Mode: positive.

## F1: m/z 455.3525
95.086 14 C7H11+
107.086 7 C8H11+
109.102 11 C8H13+
119.086 8 C9H11+
121.101 10 C9H13+
123.117 9 C9H15+
135.117 12 C10H15+
149.132 8 C11H17+
161.132 7
163.148 6 C12H19+
187.148 7 C14H19+
189.164 14 C14H21+
191.180 23 C14H23+
201.164 9 C15H21+
203.180 9 C15H23+
211.148 6 C16H19+
215.144 7 C15H19O+
217.195 9 C16H25+
227.176 7
229.158 13 C16H21O+
247.169 12 C16H23O2+
283.204 8
353.247 8 C24H33O2+ (C6H14O lost)
401.322 6 C30H41+ (3 H2O lost)
407.331 15 C29H43O+ (CH4O2 lost)
419.331 32 C30H43O+ (2 H2O lost)
437.342 49 C30H45O2+ (H2O lost)
455.352 100 C30H47O3+ precursor
-> Composition C30H47O3+; not identified further. (p = 1.00). Elutes at 281 s.

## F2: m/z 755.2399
69.034 19 C4H5O+
71.050 8 C4H7O+
73.029 8 C3H5O2+
83.050 4 C5H7O+
85.029 80 C4H5O2+
87.045 4 C4H7O2+
95.050 4 C6H7O+
97.029 5 C5H5O2+
99.045 14 C5H7O2+
111.044 5 C6H7O2+
113.060 19 C6H9O2+
115.040 7 C5H7O3+
127.040 8 C6H7O3+
133.050 4
143.034 11 C6H7O4+
145.050 10 C6H9O4+
157.049 4
159.064 4
161.044 10 C6H9O5+
181.049 5 C9H9O4+
213.075 9
243.160 4
287.055 100 C15H11O6+
329.065 4
338.168 4
426.854 4
433.114 17 C21H21O10+
617.816 4
-> Likely formula C34H42O19 ([M+H]+, ion C34H43O19+). Likely class: Flavonoids. (p = 0.99). Elutes at 281 s.

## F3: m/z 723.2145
69.034 1 C4H5O+
71.050 4 C4H7O+
73.029 13
83.050 1 C5H7O+
85.029 15 C4H5O2+
87.045 1
99.045 6
117.055 1
127.039 16 C6H7O3+
129.055 3 C6H9O3+
145.050 6 C6H9O4+
181.050 7
273.097 1 C12H17O7+
287.055 100 C15H11O6+
433.113 8 C21H21O10+
-> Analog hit: Kaempferol-3-Rhamnoside-4''-Rhamnoside-7-Rhamnoside | CC1OC(Oc2cc(O)c3c(=O)c(OC4OC(C)C(OC5OC(C)C(O)C(O)C5O)C(O)C4O)c(-c4ccc(O)cc4)oc3c2)C(O)C(O)C1O | [M+H]+ | delta -2.0157 | -H2. Likely C33H38O18, observed as [M+H]+. The scaffold is a hypothesis. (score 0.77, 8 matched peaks). Elutes at 284 s.

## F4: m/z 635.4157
85.029 9 C4H5O2+
95.086 14 C7H11+
109.102 21 C8H13+
121.101 11 C9H13+
123.117 12 C9H15+
135.117 17 C10H15+
137.133 19 C10H17+
149.132 12 C11H17+
163.075 8 C10H11O2+
163.148 13 C12H19+
175.148 11 C13H19+
187.148 32 C14H19+
189.164 22 C14H21+
191.180 71 C14H23+
201.164 31 C15H21+
203.144 15 C14H19O+
203.180 10 C15H23+
215.143 17 C15H19O+
217.195 19 C16H25+
219.139 10 C14H19O2+
353.247 57
371.259 18 C24H35O3+
391.337 28 C29H43+
409.347 12 C29H45O+
419.330 19
437.341 70 C30H45O2+ (C6H14O7 lost)
455.352 100 C30H47O3+ (C6H12O6 lost)
473.367 10
-> Likely formula C36H58O9 ([M+H]+, ion C36H59O9+). (p = 0.90). Elutes at 291 s.

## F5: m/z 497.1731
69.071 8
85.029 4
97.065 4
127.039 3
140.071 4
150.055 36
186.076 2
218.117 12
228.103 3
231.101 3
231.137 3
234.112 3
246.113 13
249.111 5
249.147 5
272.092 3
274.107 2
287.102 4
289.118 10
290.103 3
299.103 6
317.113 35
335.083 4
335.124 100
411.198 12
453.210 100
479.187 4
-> Unassigned. Elutes at 288 s.

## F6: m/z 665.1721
57.034 1 C3H5O+
69.034 8 C4H5O+
71.050 22 C4H7O+
83.050 7 C5H7O+
85.029 9 C4H5O2+
87.008 8 C3H3O3+
87.045 3 C4H7O2+
105.019 8 C3H5O4+
111.044 19 C6H7O2+
129.055 31 C6H9O3+
143.034 1 C6H7O4+
157.050 1 C7H9O4+
215.055 9 C9H11O6+
233.065 2
287.055 100 C15H11O6+
433.114 6 C21H21O10+
-> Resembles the [M+H]+ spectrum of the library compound (CC(=O)OC1C(O)C(C)OC(Oc2c(-c3ccc(O)cc3)oc3cc(OC4OC(C)C(O)C(O)C4O)cc(O)c3c2=O)C1O, m/z 621.1814); the precursor differs by +CO2. Ion C30H33O17+, neutral C30H32O17. Suggests a carboxyl group added. Treat the relationship as a lead only. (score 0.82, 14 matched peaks). Elutes at 285 s.

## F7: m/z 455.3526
81.071 18 C6H9+
95.086 63 C7H11+
107.086 28 C8H11+
109.102 56 C8H13+
119.086 17 C9H11+
121.101 48 C9H13+
123.117 31 C9H15+
133.101 17 C10H13+
135.117 37 C10H15+
147.117 21 C11H15+
149.133 30 C11H17+
161.133 40 C12H17+
163.148 24 C12H19+
187.148 16 C14H19+
189.164 89 C14H21+
191.179 80 C14H23+
201.164 22 C15H21+
203.180 21 C15H23+
215.107 24 C14H15O2+
217.195 69 C16H25+
219.139 26 C14H19O2+
227.176 17
229.156 18
257.153 28
353.248 100 C24H33O2+ (C6H14O lost)
371.258 51
437.341 23 C30H45O2+ (H2O lost)
455.352 30 C30H47O3+ precursor
-> Composition C30H47O3+; not identified further. (p = 1.00). Elutes at 283 s.

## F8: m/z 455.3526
81.071 14 C6H9+
95.086 55 C7H11+
105.070 15 C8H9+
107.086 25 C8H11+
109.102 51 C8H13+
119.086 19 C9H11+
121.101 53 C9H13+
123.117 27 C9H15+
133.102 13 C10H13+
135.117 40 C10H15+
147.117 19 C11H15+
149.133 26 C11H17+
161.133 34 C12H17+
163.148 29 C12H19+
187.148 15 C14H19+
189.164 83 C14H21+
191.180 75 C14H23+
201.164 20 C15H21+
203.179 21 C15H23+
215.107 27 C14H15O2+
217.195 61 C16H25+
219.138 27 C14H19O2+
257.154 22 C17H21O2+ (C13H26O lost)
283.171 13 C19H23O2+ (C11H24O lost)
353.248 100 C24H33O2+ (C6H14O lost)
371.258 49 C24H35O3+ (C6H12 lost)
437.342 25 C30H45O2+ (H2O lost)
455.353 50 C30H47O3+ precursor
-> Composition C30H47O3+; not identified further. (p = 1.00). Elutes at 282 s.

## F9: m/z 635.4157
81.071 7 C6H9+
95.086 19 C7H11+
107.086 7 C8H11+
109.102 11 C8H13+
121.102 10 C9H13+
123.117 9 C9H15+
135.117 12 C10H15+
137.133 7 C10H17+
149.133 10 C11H17+
161.133 6 C12H17+
163.149 12 C12H19+
185.133 13 C14H17+
187.148 26 C14H19+
189.164 20 C14H21+
191.179 50 C14H23+
201.164 26 C15H21+
203.144 11 C14H19O+
203.180 7 C15H23+
217.195 17 C16H25+
219.211 9 C16H27+
229.159 7 C16H21O+
353.248 43 C24H33O2+
371.257 20
391.336 18 C29H43+
409.348 13 C29H45O+
419.332 11
437.342 54 C30H45O2+ (C6H14O7 lost)
455.352 100 C30H47O3+ (C6H12O6 lost)
-> Likely formula C36H58O9 ([M+H]+, ion C36H59O9+). (p = 0.91). Elutes at 295 s.

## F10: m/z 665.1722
57.034 1
71.050 12 C4H7O+
85.029 10 C4H5O2+
111.044 2
129.055 8 C6H9O3+
215.055 1
271.060 3
287.055 100 C15H11O6+
519.114 6 C24H23O13+ (C6H10O4 lost)
-> Likely formula C30H32O17 ([M+H]+, ion C30H33O17+). (p = 0.99). Elutes at 287 s.
Chance of each structure for C30H32O17 [M+H]+: 0.13 CC1OC(Oc2cc(O)c3c(=O)c(OC4OC(C)C(OC(=O)CC(=O)O)C(O)C4O)c(-c4ccc(O)cc4)oc3c2)C(O)C(O)C1O (in silico); 0.87 not listed

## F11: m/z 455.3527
81.071 15 C6H9+
95.086 57 C7H11+
105.070 15 C8H9+
107.086 25 C8H11+
109.102 52 C8H13+
119.086 19 C9H11+
121.101 50 C9H13+
123.117 29 C9H15+
133.101 14 C10H13+
135.117 42 C10H15+
147.117 18 C11H15+
149.133 29 C11H17+
161.133 33 C12H17+
163.148 27 C12H19+
187.148 17 C14H19+
189.164 87 C14H21+
191.180 74 C14H23+
201.164 20 C15H21+
203.180 20 C15H23+
215.107 25 C14H15O2+
217.195 62 C16H25+
219.138 24 C14H19O2+
257.154 23 C17H21O2+ (C13H26O lost)
283.170 13 C19H23O2+ (C11H24O lost)
353.248 100 C24H33O2+ (C6H14O lost)
371.258 49 C24H35O3+ (C6H12 lost)
437.342 17 C30H45O2+ (H2O lost)
455.352 38 C30H47O3+ precursor
-> Composition C30H47O3+; not identified further. (p = 1.00). Elutes at 289 s.

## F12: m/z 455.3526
81.071 17 C6H9+
95.086 57 C7H11+
107.086 22 C8H11+
109.102 42 C8H13+
119.086 24 C9H11+
121.101 48 C9H13+
123.117 32 C9H15+
135.117 51 C10H15+
137.133 15 C10H17+
147.117 18 C11H15+
149.133 25 C11H17+
161.132 30 C12H17+
163.148 25 C12H19+
187.148 19 C14H19+
189.164 86 C14H21+
191.180 100 C14H23+
201.164 41 C15H21+
203.179 32 C15H23+
215.107 25 C14H15O2+
217.195 53 C16H25+
219.139 19 C14H19O2+
247.170 16 C16H23O2+
257.154 17 C17H21O2+ (C13H26O lost)
275.162 35
353.248 85 C24H33O2+ (C6H14O lost)
371.259 50 C24H35O3+ (C6H12 lost)
437.341 34
455.353 45 C30H47O3+ precursor
-> Composition C30H47O3+; not identified further. (p = 1.00). Elutes at 288 s.

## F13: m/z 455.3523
81.071 18 C6H9+
95.086 60 C7H11+
107.086 26 C8H11+
109.102 53 C8H13+
119.086 18 C9H11+
121.101 52 C9H13+
123.117 28 C9H15+
135.117 40 C10H15+
137.132 14 C10H17+
147.117 17 C11H15+
149.133 27 C11H17+
161.133 36 C12H17+
163.148 25 C12H19+
187.148 16 C14H19+
189.164 87 C14H21+
191.180 76 C14H23+
201.164 23 C15H21+
203.180 19 C15H23+
215.107 22 C14H15O2+
217.195 61 C16H25+
219.138 22 C14H19O2+
257.154 22 C17H21O2+ (C13H26O lost)
283.169 16 C19H23O2+ (C11H24O lost)
289.053 15
353.248 100 C24H33O2+ (C6H14O lost)
371.258 52 C24H35O3+ (C6H12 lost)
437.342 25 C30H45O2+ (H2O lost)
455.352 43 C30H47O3+ precursor
-> Composition C30H47O3+; not identified further. (p = 1.00). Elutes at 291 s.

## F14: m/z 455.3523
81.071 20 C6H9+
95.086 58 C7H11+
105.070 15 C8H9+
107.086 24 C8H11+
109.102 49 C8H13+
119.086 18 C9H11+
121.101 51 C9H13+
123.117 28 C9H15+
135.117 41 C10H15+
147.117 19 C11H15+
149.133 25 C11H17+
161.133 33 C12H17+
163.075 12 C10H11O2+
163.148 26 C12H19+
187.148 18 C14H19+
189.164 84 C14H21+
191.180 80 C14H23+
201.164 24 C15H21+
203.179 25 C15H23+
215.107 23 C14H15O2+
217.195 60 C16H25+
219.138 25 C14H19O2+
257.154 24 C17H21O2+ (C13H26O lost)
283.169 14 C19H23O2+ (C11H24O lost)
353.248 100 C24H33O2+ (C6H14O lost)
371.258 50 C24H35O3+ (C6H12 lost)
437.342 17 C30H45O2+ (H2O lost)
455.352 34 C30H47O3+ precursor
-> Composition C30H47O3+; not identified further. Likely class: Prenol lipids. (p = 1.00). Elutes at 294 s.

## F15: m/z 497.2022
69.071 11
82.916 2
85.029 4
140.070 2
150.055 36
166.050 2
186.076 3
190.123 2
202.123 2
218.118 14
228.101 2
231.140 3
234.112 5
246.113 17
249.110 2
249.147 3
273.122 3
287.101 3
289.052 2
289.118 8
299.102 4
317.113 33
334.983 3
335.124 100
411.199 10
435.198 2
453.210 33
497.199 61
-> No confident match or formula. Elutes at 287 s.

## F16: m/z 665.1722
57.034 2
58.063 2
71.050 15 C4H7O+
83.050 2
85.029 15 C4H5O2+
111.044 2
129.055 9 C6H9O3+
176.852 2
271.059 3
287.055 100 C15H11O6+
322.866 2
519.115 6 C24H23O13+ (C6H10O4 lost)
612.676 2
626.274 3
-> Likely formula C30H32O17 ([M+H]+, ion C30H33O17+). (p = 0.99). Elutes at 289 s.
Chance of each structure for C30H32O17 [M+H]+: 0.13 CC1OC(Oc2cc(O)c3c(=O)c(OC4OC(C)C(OC(=O)CC(=O)O)C(O)C4O)c(-c4ccc(O)cc4)oc3c2)C(O)C(O)C1O (in silico); 0.87 not listed

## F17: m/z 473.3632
95.086 17 C7H11+
107.086 9 C8H11+
109.101 11 C8H13+
119.086 8 C9H11+
121.101 14 C9H13+
123.117 9 C9H15+
135.117 23 C10H15+
159.117 9 C12H15+
163.112 12 C11H15O+
187.148 9 C14H19+
189.127 9 C13H17O+
189.164 12 C14H21+
191.180 43 C14H23+
201.164 11 C15H21+
203.180 16 C15H23+
207.138 16 C13H19O2+
211.149 9 C16H19+
215.143 8 C15H19O+
217.196 10 C16H25+
225.148 30 C13H21O3+
229.159 18 C16H21O+
233.154 11 C15H21O2+
247.169 13 C16H23O2+
419.330 33
425.341 64
437.342 69 C30H45O2+ (2 H2O lost)
455.352 100 C30H47O3+ (H2O lost)
473.362 34 C30H49O4+ precursor
-> Composition C30H49O4+; not identified further. Likely class: Prenol lipids. (p = 1.00). Elutes at 281 s.

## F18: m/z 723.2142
69.034 2 C4H5O+
71.050 9 C4H7O+
73.029 10
83.050 2 C5H7O+
85.029 19 C4H5O2+
99.045 7
109.029 2 C6H5O2+
127.039 15 C6H7O3+
129.055 8 C6H9O3+
145.049 7 C6H9O4+
163.872 1
170.940 1
181.049 8
198.844 1
199.059 2
262.740 1
287.055 100 C15H11O6+
291.218 2
350.725 2
361.894 1
433.115 8 C21H21O10+
519.790 1
577.121 5
-> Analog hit: Grosvenorine | CC1OC(Oc2c(-c3ccc(O)cc3)oc3cc(OC4OC(C)C(O)C(O)C4OC4OC(CO)C(O)C(O)C4O)cc(O)c3c2=O)C(O)C(O)C1O | [M+H]+ | delta -18.0106 | -H2O. Ion formula C33H39O18+. The link is tentative. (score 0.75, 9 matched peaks). Elutes at 282 s.

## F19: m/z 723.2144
57.034 2
69.034 3
71.050 13 C4H7O+
73.029 2
75.045 1
81.034 1
83.050 1
85.029 17 C4H5O2+
87.045 2
99.045 29 C5H7O2+
101.024 7 C4H5O3+
111.044 2
117.055 1
127.039 5 C6H7O3+
129.055 14 C6H9O3+
145.050 17 C6H9O4+
147.065 1
157.050 3
175.060 4 C7H11O5+
181.050 1
287.055 100 C15H11O6+
397.093 1
433.113 9 C21H21O10+
-> Likely formula C33H38O18 ([M+H]+, ion C33H39O18+). (p = 0.95). Elutes at 280 s.
Chance of each structure for C33H38O18 [M+H]+: 0.19 CC1OC(Oc2cc(O)c3c(=O)c(OC4OC(C)C(OC(=O)CC(C)(O)CC(=O)O)C(O)C4O)c(-c4ccc(O)cc4)oc3c2)C(O)C(O)C1O (in silico); 0.81 not listed

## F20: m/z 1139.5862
85.029 46 C4H5O2+
90.906 7
91.039 6 C3H7O3+
97.012 6
97.029 13 C5H5O2+
127.039 16 C6H7O3+
145.050 54 C6H9O4+
163.060 16 C6H11O5+
189.164 8 C14H21+
191.180 22 C14H23+
199.147 6
203.179 7 C15H23+
229.157 10
247.170 13 C16H23O2+
325.114 17 C12H21O10+
401.321 9 C30H41+
407.332 11 C29H43O+
419.331 56 C30H43O+
437.342 100 C30H45O2+
455.352 74 C30H47O3+
473.360 9
480.695 7
528.487 7
974.898 8
-> Likely formula C54H90O25 ([M+H]+, ion C54H91O25+). (p = 0.99). Elutes at 282 s.

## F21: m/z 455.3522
81.071 14 C6H9+
95.086 59 C7H11+
105.070 13 C8H9+
107.086 24 C8H11+
109.102 49 C8H13+
119.086 17 C9H11+
121.101 48 C9H13+
123.117 30 C9H15+
135.117 38 C10H15+
137.133 13 C10H17+
147.117 19 C11H15+
149.133 29 C11H17+
161.132 31 C12H17+
163.148 26 C12H19+
187.148 16 C14H19+
189.164 82 C14H21+
191.180 93 C14H23+
201.164 25 C15H21+
203.179 27 C15H23+
215.107 22 C14H15O2+
217.195 66 C16H25+
219.138 21 C14H19O2+
257.154 21 C17H21O2+ (C13H26O lost)
283.169 13 C19H23O2+ (C11H24O lost)
353.247 100 C24H33O2+ (C6H14O lost)
371.258 48 C24H35O3+ (C6H12 lost)
437.342 20 C30H45O2+ (H2O lost)
455.352 37 C30H47O3+ precursor
-> Composition C30H47O3+; not identified further. Likely class: Prenol lipids. (p = 1.00). Elutes at 293 s.

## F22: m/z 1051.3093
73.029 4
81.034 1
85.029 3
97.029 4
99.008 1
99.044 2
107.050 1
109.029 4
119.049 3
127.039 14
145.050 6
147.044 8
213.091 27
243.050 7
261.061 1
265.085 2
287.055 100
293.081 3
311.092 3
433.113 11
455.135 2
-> Unknown. Elutes at 284 s.

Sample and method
Species: Eryngium yuccifolium
Instrument: Orbitrap Fusion
Study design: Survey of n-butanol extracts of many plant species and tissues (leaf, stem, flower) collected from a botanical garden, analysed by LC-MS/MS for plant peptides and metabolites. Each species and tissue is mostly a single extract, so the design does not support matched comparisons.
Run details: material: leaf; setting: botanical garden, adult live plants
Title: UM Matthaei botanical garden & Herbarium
Keywords: Plant peptides
